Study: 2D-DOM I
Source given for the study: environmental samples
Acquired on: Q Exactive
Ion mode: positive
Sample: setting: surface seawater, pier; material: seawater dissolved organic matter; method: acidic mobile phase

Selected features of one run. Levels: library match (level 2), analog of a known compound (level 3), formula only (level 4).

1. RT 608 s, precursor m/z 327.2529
97.1017 100 C7H13+
155.1068 97 C9H15O2+
263.2371 78 C18H31O+
83.0862 58 C6H11+
109.1016 53 C8H13+
111.1173 47 C8H15+
95.0861 44 C7H11+
137.0963 40 C9H13O+
179.1433 31 C12H19O+
245.2266 27 C18H29+
121.1015 27 C9H13+
123.1171 26 C9H15+
291.2318 25 C19H31O2+
197.1538 22 C12H21O2+
193.1591 21 C13H21O+
81.0705 20 C6H9+
161.1327 20 C12H17+
113.0601 20
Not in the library, but it fragments like FA 18:2 offset by +46.0055 = +CH2O2. That gives C19H34O4 ([M+H]+). The formula is firmer than the structure.

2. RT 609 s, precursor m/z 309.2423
109.1017 100 C8H13+
97.1017 96 C7H13+
155.1068 83 C9H15O2+
83.0862 70 C6H11+
137.0963 70 C9H13O+
95.0861 68 C7H11+
121.1017 47 C9H13+
309.2423 47 C19H33O3+ (precursor)
111.1173 39 C8H15+
123.1172 39 C9H15+
263.2371 34 C18H31O+
179.1430 30 C12H19O+
161.1326 29 C12H17+
81.0705 28 C6H9+
113.0602 25 C6H9O2+
111.0810 24 C7H11O+
175.1482 23 C13H19+
107.0860 23 C8H11+
Ion formula C19H33O3+; adduct and structure open.

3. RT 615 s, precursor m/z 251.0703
167.0858 100 C13H11+
223.0756 96 C15H11O2+
195.0807 74 C14H11O+
233.0597 20 C16H9O2+
82.9900 17
179.0858 15 C14H11+
178.0778 14 C14H10+•
251.0704 14 C16H11O3+ (precursor)
205.0636 9
181.0651 8 C13H9O+
165.0698 8 C13H9+
153.0699 7 C12H9+
233.1893 6
95.0862 5
152.0623 5
177.0697 5 C14H9+
85.1018 5
145.0281 5 C9H5O2+
Ion formula C16H11O3+; adduct and structure open.

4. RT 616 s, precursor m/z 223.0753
167.0858 100 C13H11+
195.0807 63 C14H11O+
149.0235 45
223.0771 35 C15H11O2+ (precursor)
177.0550 11
178.0778 11 C14H10+•
165.0704 9 C13H9+
153.0700 9 C12H9+
181.0654 8 C13H9O+
152.0623 8
93.0706 6
177.0707 6 C14H9+
158.9727 6
123.1175 5
107.0859 5
135.1172 5
166.0783 5
181.1013 4
Ion formula C15H11O2+; adduct and structure open.
Ranked candidates for C15H10O2 [M+H]+: benzalcoumaranone, O=C1Oc2ccccc2C1=Cc1ccccc1 25% | 3-(phenylmethylene)-1-isobenzofuranone, O=C1OC(=Cc2ccccc2)c2ccccc21 7% | 3-Phenylcoumarin, O=c1oc2ccccc2cc1-c1ccccc1 6% | 4-phenylisochromen-1-one, O=c1occ(-c2ccccc2)c2ccccc12 3% | something else 59%

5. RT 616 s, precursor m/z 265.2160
265.2166 100 C17H29O2+ (precursor)
229.1955 97 C17H25+
159.1170 74
247.2064 51 C17H27O+
173.1324 42
189.1639 41 C14H21+
107.0861 35 C8H11+
125.0962 29 C8H13O+
133.1015 28 C10H13+
95.0859 28 C7H11+
121.1014 25 C9H13+
109.1018 23 C8H13+
147.1170 23 C11H15+
149.1330 22 C11H17+
135.1172 19 C10H15+
81.0706 18 C6H9+
119.0862 14 C9H11+
85.0654 13 C5H9O+
Ion formula C17H29O2+; adduct and structure open.

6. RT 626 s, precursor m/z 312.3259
156.1749 100 C10H22N+
170.1905 11 C11H24N+
142.1592 9 C9H20N+
83.0862 6 C6H11+
119.0858 5
Ion formula C20H42NO+; adduct and structure open.

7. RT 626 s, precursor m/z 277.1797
277.1805 100 C17H25O3+ (precursor)
235.1694 99 C15H23O2+
249.0547 48
259.2059 23
173.1327 22 C13H17+
205.0647 19
179.1067 11 C11H15O2+
121.1015 6 C9H13+
241.1954 5
191.1432 5 C13H19O+
Ion formula C17H25O3+; adduct and structure open.

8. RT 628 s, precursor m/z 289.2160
85.0654 100 C5H9O+
271.2057 86 C19H27O+
289.2131 80
253.1952 46 C19H25+
197.1329 34
113.0600 31 C6H9O2+
215.1431 26 C15H19O+
213.1644 25 C16H21+
171.1168 24 C13H15+
133.1016 22 C10H13+
157.1016 21 C12H13+
173.1329 20 C13H17+
147.1169 20 C11H15+
229.1954 20 C17H25+
145.1014 19 C11H13+
159.1171 19 C12H15+
95.0861 18 C7H11+
131.0857 18 C10H11+
Formula only (level 4): C19H28O2, [M+H]+.

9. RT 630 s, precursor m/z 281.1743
95.0862 100 C7H11+
195.1380 100 C12H19O2+
281.1717 95
81.0707 88 C6H9+
109.1015 83 C8H13+
123.1171 77 C9H15+
195.1017 74 C11H15O3+
121.1018 61 C9H13+
263.1646 56 C16H23O3+
107.0860 55 C8H11+
149.1324 54 C11H17+
248.1411 47 C15H20O3+•
203.1801 46 C15H23+
263.2005 45
231.2118 43
135.1170 43 C10H15+
207.1178 42
119.0860 42 C9H11+
Ion formula C16H25O4+; adduct and structure open.

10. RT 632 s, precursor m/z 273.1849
237.1639 100 C18H21+
129.0701 65 C10H9+
255.1745 60 C18H23O+
185.1327 57 C14H17+
89.0603 57
159.1171 50 C12H15+
227.1795 47 C17H23+
181.1014 38
273.1830 35 C18H25O2+ (precursor)
171.1169 26 C13H15+
203.1068 20 C13H15O2+
213.1640 14 C16H21+
157.1012 13 C12H13+
199.1119 13 C14H15O+
97.1017 10 C7H13+
211.1486 8 C16H19+
213.1279 7 C15H17O+
83.0862 5 C6H11+
Ion formula C18H25O2+; adduct and structure open.

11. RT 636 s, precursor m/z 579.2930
301.1411 100 C16H22NaO4+
91.0580 18
167.0556 12 C5H11O6+
299.0624 9
355.0681 6
301.1755 6
418.9972 6
475.0071 6
285.0096 5
Ion formula C32H44NaO8+; adduct and structure open.

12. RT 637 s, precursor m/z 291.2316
291.2291 100
255.2109 51 C19H27+
273.2210 40 C19H29O+
109.1016 35 C8H13+
121.1015 15 C9H13+
95.0861 15 C7H11+
119.0859 14 C9H11+
135.1171 13 C10H15+
149.0238 13
81.0706 13 C6H9+
149.1330 13 C11H17+
147.1174 12 C11H15+
107.0860 11 C8H11+
233.1907 11
171.1177 10
133.1017 10 C10H13+
215.1800 9 C16H23+
85.0655 9
Tentative: Androsterone (C19H30O2, [M+H]+), CC12CCC3C(CCC4CC(O)CCC43C)C1CCC2=O, or a close isomer. The isomer Dihydrotestosterone (CC12CCC3C(CCC4CC(=O)CCC43C)C1CCC2O) fits about as well.

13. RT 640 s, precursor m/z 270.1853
214.1593 100 C15H20N+
270.1868 62 C18H24NO+ (precursor)
252.1752 9 C18H22N+
212.1439 9 C15H18N+
229.1596 7 C16H21O+
172.1120 6 C12H14N+
242.1191 5
186.1281 4 C13H16N+
Likely formula C18H23NO ([M+H]+, ion C18H24NO+). Likely class: Indoles and derivatives.

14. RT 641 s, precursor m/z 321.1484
219.1171 100 C17H15+
91.0548 22 C7H7+
204.0938 20 C16H12+•
83.0866 9 C6H11+
247.1116 9 C18H15O+
205.1019 9 C16H13+
184.8898 9
248.1201 8
304.2382 6
249.1272 6 C18H17O+
178.0790 6
105.0701 6 C8H9+
95.0862 6 C7H11+
98.9710 4
86.8957 4
111.0812 4 C7H11O+
Tentative composition C21H21O3+.

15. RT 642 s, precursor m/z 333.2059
199.1120 100 C14H15O+
227.1069 70
171.1170 52 C13H15+
129.0702 35 C10H9+
143.0858 27 C11H11+
171.0809 16 C12H11O+
157.1015 7 C12H13+
181.1010 5 C14H13+
Likely formula C20H28O4 ([M+H]+, ion C20H29O4+).

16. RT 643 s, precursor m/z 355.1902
207.1171 100 C16H15+
129.0702 71 C10H9+
281.1538 20 C19H21O2+
235.1120 14 C17H15O+
217.1014 12
105.0704 12 C8H9+
91.0542 11 C7H7+
135.0807 7 C9H11O+
203.1069 6 C13H15O2+
263.1071 5
131.0858 5 C10H11+
285.0101 4
Likely formula C22H26O4 ([M+H]+, ion C22H27O4+).
Ranked candidates for C22H26O4 [M+H]+: CCOC(=O)C(CCC(C(=O)OCC)c1ccccc1)c1ccccc1 (in silico) 10% | something else 90%

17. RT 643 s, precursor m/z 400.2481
207.1172 100 C16H15+
281.1537 65 C19H21O2+
129.0701 48 C10H9+
309.1478 23
235.1124 22
217.1011 16 C17H13+
311.2956 11
263.1075 10
105.0705 9 C8H9+
203.1067 7 C13H15O2+
135.0809 5 C9H11O+
119.0498 5 C8H7O+
91.0550 4 C7H7+
327.0758 4
Likely formula C24H30O4 ([M+NH4]+, ion C24H34NO4+).

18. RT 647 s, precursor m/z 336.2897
147.1166 100 C11H15+
151.0970 98
89.0603 93
273.2212 67 C19H29O+
255.2107 40 C19H27+
167.1430 37 C11H19O+
109.1016 35 C8H13+
85.0652 25 C5H9O+
121.1013 22 C9H13+
199.1485 20
291.2328 20 C19H31O2+
295.2109 19
159.1168 19 C12H15+
149.1324 19 C11H17+
85.1018 19 C6H13+
105.0704 19 C8H9+
113.0601 17 C6H9O2+
171.1165 17 C13H15+
Ion formula C21H38NO2+; adduct and structure open.

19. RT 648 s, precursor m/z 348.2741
89.0239 100 C3H5O3+
145.0860 66 C7H13O3+
348.2689 13
111.0446 4 C6H7O2+
303.2193 4
95.0861 4 C7H11+
Ion formula C18H38NO5+; adduct and structure open.

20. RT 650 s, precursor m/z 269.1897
269.1887 100 C19H25O+ (precursor)
213.1276 68 C15H17O+
227.1433 61 C16H19O+
171.0806 42 C12H11O+
95.0860 22 C7H11+
109.1017 20 C8H13+
81.0704 13 C6H9+
228.2331 12
209.1327 11 C16H17+
83.0861 11 C6H11+
121.1011 11 C9H13+
123.1172 11 C9H15+
251.1794 9 C19H23+
187.1124 9 C13H15O+
85.0653 9 C5H9O+
135.1171 9 C10H15+
85.1020 8 C6H13+
149.1336 8 C11H17+
Ion formula C19H25O+; adduct and structure open.
Ranked candidates for C19H24O [M+H]+: CC1CCCC2(C)C1=CC(=O)c1cc(C(C)C)ccc12 10% | something else 90%
